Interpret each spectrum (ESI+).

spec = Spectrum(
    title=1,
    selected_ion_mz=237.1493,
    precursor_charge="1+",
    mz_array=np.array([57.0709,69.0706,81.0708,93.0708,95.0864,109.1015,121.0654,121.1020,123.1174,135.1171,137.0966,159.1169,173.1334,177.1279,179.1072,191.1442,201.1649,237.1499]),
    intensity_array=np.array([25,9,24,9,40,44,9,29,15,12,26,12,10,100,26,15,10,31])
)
The ion is C14H21O3+. (p = 1.00). RT 1096 s.

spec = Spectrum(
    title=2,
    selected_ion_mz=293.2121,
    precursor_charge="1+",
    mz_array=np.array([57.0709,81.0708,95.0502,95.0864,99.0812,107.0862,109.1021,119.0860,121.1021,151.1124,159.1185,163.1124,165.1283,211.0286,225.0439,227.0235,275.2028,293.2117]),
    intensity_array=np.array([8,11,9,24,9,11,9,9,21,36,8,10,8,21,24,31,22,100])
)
The ion is C18H29O3+. (p = 1.00). RT 1099 s.

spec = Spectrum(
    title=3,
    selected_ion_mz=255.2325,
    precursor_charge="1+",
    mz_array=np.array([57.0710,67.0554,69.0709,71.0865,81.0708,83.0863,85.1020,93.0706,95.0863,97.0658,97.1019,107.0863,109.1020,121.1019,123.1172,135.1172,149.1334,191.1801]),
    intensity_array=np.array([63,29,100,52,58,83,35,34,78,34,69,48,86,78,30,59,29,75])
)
Fragments: 191.1801 C14H23+, 121.1019 C9H13+, 109.1020 C8H13+, 95.0863 C7H11+, 83.0863 C6H11+, 69.0709 C5H9+. The ion is C16H31O2+. (p = 1.00). RT 1099 s.

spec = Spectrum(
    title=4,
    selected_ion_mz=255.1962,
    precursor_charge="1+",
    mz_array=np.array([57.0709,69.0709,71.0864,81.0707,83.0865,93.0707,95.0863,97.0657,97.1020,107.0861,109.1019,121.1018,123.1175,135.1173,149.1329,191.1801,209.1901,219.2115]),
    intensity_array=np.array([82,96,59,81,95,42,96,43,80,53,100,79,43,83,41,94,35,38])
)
Fragments: 109.1019 C8H13+, 95.0863 C7H11+, 69.0709 C5H9+. The ion is C15H27O3+. (p = 1.00). RT 1099 s.

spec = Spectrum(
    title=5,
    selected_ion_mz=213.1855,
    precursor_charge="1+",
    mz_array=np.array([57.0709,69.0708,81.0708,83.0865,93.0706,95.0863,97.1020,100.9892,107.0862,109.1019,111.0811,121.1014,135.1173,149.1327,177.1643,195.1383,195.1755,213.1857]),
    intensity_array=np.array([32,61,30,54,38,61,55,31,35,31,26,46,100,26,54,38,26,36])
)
Fragments: 135.1173 C10H15+, 97.1020 C7H13+, 95.0863 C7H11+, 69.0708 C5H9+. The ion is C13H25O2+. (p = 1.00). RT 1099 s.
Chance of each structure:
  13-Hydroxytridecanoic acid, O=C(O)CCCCCCCCCCCCO as [M+H-H2O]+: 4%
  delta-Tridecalactone, CCCCCCCCC1CCCC(=O)O1 as [M+H]+: 4%
  8-hydroxytridecanoic acid, CCCCCC(O)CCCCCCC(=O)O as [M+H-H2O]+: 3%
  none of these: 89%

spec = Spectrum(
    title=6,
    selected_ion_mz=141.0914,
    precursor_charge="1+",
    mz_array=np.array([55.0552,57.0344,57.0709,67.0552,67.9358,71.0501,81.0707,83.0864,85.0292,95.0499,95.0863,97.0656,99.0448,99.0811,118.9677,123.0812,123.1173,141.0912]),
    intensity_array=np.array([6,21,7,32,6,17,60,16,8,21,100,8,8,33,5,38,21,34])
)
Ion C8H13O2+, likely [M+H]+ of C8H12O2; structure open. (p = 0.81). RT 1098 s.

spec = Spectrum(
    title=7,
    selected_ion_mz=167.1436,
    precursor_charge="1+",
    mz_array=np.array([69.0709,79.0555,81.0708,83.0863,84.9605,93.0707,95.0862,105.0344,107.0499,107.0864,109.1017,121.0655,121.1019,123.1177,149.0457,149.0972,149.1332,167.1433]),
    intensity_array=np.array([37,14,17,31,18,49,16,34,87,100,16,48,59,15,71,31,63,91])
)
The ion is C11H19O+. (p = 1.00). RT 1103 s.

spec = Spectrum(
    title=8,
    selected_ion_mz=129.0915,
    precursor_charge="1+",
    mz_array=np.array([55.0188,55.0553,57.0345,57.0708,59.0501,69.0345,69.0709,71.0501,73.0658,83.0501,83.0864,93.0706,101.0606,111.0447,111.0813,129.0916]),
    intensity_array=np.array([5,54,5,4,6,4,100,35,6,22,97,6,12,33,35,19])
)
Fragments: 83.0864 C6H11+, 69.0709 C5H9+. Ion C7H13O2+, likely [M+H]+ of C7H12O2; structure open. (p = 0.90). RT 1103 s.

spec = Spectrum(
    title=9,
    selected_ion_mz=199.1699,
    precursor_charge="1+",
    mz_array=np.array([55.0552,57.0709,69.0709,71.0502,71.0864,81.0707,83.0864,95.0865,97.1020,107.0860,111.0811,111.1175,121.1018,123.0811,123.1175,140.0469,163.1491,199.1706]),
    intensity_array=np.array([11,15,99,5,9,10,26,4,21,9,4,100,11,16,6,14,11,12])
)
The ion is C12H23O2+. (p = 1.00). RT 1104 s.

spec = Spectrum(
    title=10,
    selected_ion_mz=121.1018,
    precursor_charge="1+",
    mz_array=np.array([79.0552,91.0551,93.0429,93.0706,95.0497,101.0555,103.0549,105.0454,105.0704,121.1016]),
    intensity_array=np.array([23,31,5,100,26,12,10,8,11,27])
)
The ion is C9H13+. (p = 1.00). RT 1106 s.
Chance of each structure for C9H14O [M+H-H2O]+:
  2-methylocta-3,5,7-trien-2-ol, C=CC=CC=CC(C)(C)O: 6%
  nona-3,5,7-trien-2-ol, CC=CC=CC=CC(C)O: 6%
  2,6-dimethylhept-5-en-3-yn-2-ol, CC(C)=CC#CC(C)(C)O: 4%
  none of these: 84%

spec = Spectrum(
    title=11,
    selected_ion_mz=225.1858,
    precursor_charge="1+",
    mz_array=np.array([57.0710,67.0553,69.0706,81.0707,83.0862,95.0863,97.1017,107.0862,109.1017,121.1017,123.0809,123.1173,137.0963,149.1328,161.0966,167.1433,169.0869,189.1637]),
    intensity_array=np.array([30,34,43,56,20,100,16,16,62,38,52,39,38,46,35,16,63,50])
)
The ion is C14H25O2+. (p = 1.00). RT 1104 s.

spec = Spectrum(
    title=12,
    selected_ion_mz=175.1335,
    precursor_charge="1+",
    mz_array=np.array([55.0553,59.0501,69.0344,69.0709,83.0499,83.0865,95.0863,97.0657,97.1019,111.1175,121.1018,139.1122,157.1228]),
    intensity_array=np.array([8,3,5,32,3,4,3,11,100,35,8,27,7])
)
Ion C9H19O3+, likely [M+H]+ of C9H18O3; structure open. (p = 0.99). RT 1105 s.
Chance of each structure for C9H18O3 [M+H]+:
  Nonanoic acid, 3-hydroxy-, (S)-, CCCCCCC(O)CC(=O)O: 6%
  3-hydroxy-4-methyloctanoic acid, CCCCC(C)C(O)CC(=O)O: 5%
  none of these: 89%

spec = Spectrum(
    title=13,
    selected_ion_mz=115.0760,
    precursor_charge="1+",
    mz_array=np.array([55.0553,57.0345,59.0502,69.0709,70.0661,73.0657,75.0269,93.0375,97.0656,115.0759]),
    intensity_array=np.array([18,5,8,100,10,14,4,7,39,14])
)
Ion C6H11O2+, likely [M+H]+ of C6H10O2; structure open. Class: Lactones. (p = 0.98). RT 1103 s.

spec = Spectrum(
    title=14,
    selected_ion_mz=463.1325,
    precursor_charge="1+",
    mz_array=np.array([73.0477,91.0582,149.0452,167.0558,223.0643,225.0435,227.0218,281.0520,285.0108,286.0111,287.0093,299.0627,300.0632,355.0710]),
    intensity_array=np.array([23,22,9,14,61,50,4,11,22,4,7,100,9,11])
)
Level 2: C23H25F3N2O5S | [M+H-2H2O]+ | C1(C(=O)O)Cc2cccc(S(=O)(=O)N3C(C)CN(c4ccc(OC(F)(F)F)cc4)CC3C)c2C1. RT 1101 s.

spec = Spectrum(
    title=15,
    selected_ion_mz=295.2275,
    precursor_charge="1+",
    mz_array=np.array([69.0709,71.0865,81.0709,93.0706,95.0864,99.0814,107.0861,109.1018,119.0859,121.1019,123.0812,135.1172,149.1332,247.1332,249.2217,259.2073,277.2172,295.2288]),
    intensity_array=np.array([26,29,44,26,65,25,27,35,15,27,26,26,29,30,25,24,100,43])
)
Fragments: 277.2172 C18H29O2+, 149.1332 C11H17+, 109.1018 C8H13+, 95.0864 C7H11+, 81.0709 C6H9+, 71.0865 C5H11+. The ion is C18H31O3+. (p = 1.00). RT 1099 s.

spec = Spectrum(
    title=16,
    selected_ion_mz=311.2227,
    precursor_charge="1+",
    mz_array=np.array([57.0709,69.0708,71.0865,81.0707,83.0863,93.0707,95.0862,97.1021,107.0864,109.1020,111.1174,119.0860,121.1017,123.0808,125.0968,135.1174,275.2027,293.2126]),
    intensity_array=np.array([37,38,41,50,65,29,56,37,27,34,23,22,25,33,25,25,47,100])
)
Fragments: 293.2126 C18H29O3+, 83.0863 C6H11+. The ion is C18H31O4+. (p = 1.00). RT 1099 s.

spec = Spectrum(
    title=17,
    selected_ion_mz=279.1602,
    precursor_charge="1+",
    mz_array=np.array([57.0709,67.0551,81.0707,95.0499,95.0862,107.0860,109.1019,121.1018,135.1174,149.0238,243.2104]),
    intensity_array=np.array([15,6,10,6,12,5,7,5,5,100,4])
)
C16H22O4, [M+H]+: Dibutyl phthalate or an isomer (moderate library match). CCCCOC(=O)c1ccccc1C(=O)OCCCC Alternative with the same formula: Diisobutyl phthalate (CC(C)COC(=O)c1ccccc1C(=O)OCC(C)C). RT 1096 s.

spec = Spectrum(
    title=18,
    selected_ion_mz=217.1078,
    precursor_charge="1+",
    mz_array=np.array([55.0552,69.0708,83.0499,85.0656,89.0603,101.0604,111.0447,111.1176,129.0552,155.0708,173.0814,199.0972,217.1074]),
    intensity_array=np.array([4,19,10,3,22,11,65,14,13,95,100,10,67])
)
The ion is C10H17O5+. (p = 0.93). RT 1096 s.

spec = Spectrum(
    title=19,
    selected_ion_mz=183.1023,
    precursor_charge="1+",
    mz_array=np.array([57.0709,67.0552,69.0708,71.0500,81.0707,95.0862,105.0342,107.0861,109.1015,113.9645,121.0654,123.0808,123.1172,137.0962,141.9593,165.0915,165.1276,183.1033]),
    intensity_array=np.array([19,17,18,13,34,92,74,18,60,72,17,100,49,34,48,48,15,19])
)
Ion C10H15O3+, likely [M+H]+ of C10H14O3; structure open. (p = 0.97). RT 1097 s.

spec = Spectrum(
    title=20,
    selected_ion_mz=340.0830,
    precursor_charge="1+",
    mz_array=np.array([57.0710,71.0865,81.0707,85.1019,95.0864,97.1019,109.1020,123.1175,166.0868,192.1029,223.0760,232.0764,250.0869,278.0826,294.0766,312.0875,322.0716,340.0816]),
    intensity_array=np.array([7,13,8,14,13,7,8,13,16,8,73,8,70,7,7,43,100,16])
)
Ion C18H14NO6+, likely [M+H]+ of C18H13NO6; structure open. (p = 0.83). RT 1105 s.
Chance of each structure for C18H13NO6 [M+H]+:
  O=C(O)c1ccc2c(c1)C(=O)N(C(Cc1ccccc1)C(=O)O)C2=O: 18%
  3,4-bis(4-hydroxyphenyl)-1H-pyrrole-2,5-dicarboxylic acid, O=C(O)c1[nH]c(C(=O)O)c(-c2ccc(O)cc2)c1-c1ccc(O)cc1: 10%
  none of these: 72%

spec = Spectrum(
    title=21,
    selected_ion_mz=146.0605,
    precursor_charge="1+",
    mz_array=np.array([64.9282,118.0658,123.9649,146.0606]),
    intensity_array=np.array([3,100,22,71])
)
The ion is C9H8NO+. (p = 1.00). RT 1094 s.

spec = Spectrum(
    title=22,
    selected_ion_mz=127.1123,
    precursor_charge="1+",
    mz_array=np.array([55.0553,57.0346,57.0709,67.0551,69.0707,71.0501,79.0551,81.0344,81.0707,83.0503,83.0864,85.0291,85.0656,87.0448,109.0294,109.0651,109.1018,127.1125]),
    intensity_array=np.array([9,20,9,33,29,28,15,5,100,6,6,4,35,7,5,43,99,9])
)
Ion C8H15O+, likely [M+H]+ of C8H14O; structure open. (p = 0.96). RT 1095 s.

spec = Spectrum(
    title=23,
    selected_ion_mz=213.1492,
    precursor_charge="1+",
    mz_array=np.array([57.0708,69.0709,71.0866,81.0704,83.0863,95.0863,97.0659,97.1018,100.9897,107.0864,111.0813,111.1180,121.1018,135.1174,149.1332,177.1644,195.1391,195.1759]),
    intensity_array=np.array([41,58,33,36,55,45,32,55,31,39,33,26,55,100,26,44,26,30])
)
Fragment formulas: 135.1174 C10H15+, 69.0709 C5H9+. The ion is C12H21O3+. (p = 1.00). RT 1098 s.

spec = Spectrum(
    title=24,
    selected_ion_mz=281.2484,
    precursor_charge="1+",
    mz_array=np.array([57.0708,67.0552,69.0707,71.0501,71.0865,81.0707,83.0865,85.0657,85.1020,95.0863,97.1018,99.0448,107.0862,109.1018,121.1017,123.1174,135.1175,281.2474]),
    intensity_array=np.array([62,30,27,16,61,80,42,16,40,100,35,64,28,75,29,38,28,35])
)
The ion is C18H33O2+. (p = 1.00). RT 1096 s.

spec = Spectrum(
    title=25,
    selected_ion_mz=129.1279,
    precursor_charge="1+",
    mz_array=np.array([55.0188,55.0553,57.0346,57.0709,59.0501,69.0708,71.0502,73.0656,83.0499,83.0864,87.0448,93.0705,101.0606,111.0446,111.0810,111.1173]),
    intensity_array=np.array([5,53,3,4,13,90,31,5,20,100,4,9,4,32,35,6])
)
Ion C8H17O+, likely [M+H]+ of C8H16O; structure open. (p = 0.96). RT 1098 s.
Chance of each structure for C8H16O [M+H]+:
  1-Octen-3-ol, C=CC(O)CCCCC: 11%
  3,4-dimethylhexanal, CCC(C)C(C)CC=O: 3%
  none of these: 86%

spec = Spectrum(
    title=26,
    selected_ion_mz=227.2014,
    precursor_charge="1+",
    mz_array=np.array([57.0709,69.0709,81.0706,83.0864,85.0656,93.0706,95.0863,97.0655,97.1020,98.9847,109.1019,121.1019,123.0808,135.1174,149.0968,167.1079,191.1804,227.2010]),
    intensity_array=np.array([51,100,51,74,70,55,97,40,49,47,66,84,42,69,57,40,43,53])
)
Ion C14H27O2+, likely [M+H]+ of C14H26O2; structure open. (p = 0.96). RT 1101 s.

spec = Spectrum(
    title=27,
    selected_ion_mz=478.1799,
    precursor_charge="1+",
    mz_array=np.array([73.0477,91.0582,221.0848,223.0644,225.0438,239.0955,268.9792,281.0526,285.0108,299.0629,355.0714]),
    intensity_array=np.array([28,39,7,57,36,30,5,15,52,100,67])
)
No confident match or formula. RT 1106 s.

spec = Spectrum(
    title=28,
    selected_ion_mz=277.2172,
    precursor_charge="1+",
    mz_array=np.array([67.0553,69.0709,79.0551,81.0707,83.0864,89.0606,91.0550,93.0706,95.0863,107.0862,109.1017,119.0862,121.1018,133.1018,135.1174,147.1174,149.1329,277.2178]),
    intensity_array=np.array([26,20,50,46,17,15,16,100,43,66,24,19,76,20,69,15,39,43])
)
The ion is C18H29O2+. (p = 1.00). RT 1094 s.

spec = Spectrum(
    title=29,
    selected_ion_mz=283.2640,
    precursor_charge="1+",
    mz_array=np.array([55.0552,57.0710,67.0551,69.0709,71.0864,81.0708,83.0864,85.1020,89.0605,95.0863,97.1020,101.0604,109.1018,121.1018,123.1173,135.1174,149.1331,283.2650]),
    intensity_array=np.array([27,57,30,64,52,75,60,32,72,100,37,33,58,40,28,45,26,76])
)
Ion C18H35O2+, likely [M+H]+ of C18H34O2; structure open. (p = 0.82). RT 1100 s.

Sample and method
Organism or sample type: Mus musculus
Acquired on: Q-Exactive
Preparation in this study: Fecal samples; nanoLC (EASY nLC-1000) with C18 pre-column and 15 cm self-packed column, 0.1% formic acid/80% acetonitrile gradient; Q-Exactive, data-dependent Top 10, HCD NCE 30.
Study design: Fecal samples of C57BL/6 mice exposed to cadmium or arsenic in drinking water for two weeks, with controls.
Medium: drinking water
Strain: C57BL/6
Time: 2 weeks exposure
Material: feces
Method: nanoLC Q-Exactive positive DDA
Project: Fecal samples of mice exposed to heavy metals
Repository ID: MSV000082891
